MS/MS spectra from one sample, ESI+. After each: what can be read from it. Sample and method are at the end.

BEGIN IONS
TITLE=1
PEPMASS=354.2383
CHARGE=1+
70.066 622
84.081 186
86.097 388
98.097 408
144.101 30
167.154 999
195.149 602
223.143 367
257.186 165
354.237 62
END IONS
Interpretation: Peaks explained: 195.149 C11H19N2O+, 167.154 C10H19N2+, 70.066 C4H8N+. Likely formula C18H31N3O4 ([M+H]+, ion C18H32N3O4+). Likely class: Carboxylic acids and derivatives. Estimated probability 0.94. It comes off at 1094 s.

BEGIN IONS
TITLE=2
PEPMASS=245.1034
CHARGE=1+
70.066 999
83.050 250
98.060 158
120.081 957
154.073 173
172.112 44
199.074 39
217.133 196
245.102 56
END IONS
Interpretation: Fragment formulas: 120.081 C8H10N+, 70.066 C4H8N+. C12H13N4O2+ fits the precursor and fragments; [M+H]+ of C12H12N4O2. Structure not assigned. It comes off at 1095 s.

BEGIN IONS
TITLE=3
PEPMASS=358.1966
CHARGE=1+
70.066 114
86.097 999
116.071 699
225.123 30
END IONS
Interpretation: Likely formula C16H27N3O6 ([M+H]+, ion C16H28N3O6+). Estimated probability 0.97. It comes off at 1094 s.
Chance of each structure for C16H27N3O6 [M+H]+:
  CCC(C)C(NC(=O)C(CO)NC(C)=O)C(=O)N1CCCC1C(=O)O (in silico) (0.12)
  something else (0.88)

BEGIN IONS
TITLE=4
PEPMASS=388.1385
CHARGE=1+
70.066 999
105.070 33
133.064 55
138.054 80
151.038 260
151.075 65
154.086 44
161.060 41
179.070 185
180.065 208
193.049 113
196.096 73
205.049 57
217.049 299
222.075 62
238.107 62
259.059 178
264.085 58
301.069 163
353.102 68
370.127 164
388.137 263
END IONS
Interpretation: Likely formula C20H21NO7 ([M+H]+, ion C20H22NO7+). Estimated probability 0.82. It comes off at 1094 s.

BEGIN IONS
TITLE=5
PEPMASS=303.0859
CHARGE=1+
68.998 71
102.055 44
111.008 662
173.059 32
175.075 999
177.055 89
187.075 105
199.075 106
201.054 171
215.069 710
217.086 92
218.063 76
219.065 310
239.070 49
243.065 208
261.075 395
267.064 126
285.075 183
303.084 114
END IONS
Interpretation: Likely formula C16H14O6 ([M+H]+, ion C16H15O6+). Estimated probability 0.96. It comes off at 1094 s.
Chance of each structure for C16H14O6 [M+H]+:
  CC1(O)CC(=O)c2c(Cc3cc(O)cc(=O)o3)cccc2O1 (0.16)
  EM18, CC1(O)CC(=O)c2c(O)cccc2C1c1cc(=O)cc(O)o1 (0.14)
  Mutactin, Cc1cc(O)c2c(c1-c1cc(=O)cc(O)o1)CC(O)CC2=O (0.05)
  Cc1cccc2c1C(=O)CC(O)(Cc1cc(=O)cc(O)o1)O2 (in silico) (0.03)
  something else (0.62)

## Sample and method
Organism: Streptomyces coelicolor
MS platform: Diones UltiMate 3000
Preparation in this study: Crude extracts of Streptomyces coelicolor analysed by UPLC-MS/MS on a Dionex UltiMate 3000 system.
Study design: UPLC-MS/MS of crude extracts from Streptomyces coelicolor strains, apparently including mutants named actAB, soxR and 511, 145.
Data set: Streptomyces data August 2019
Keywords: Streptomyces
Repository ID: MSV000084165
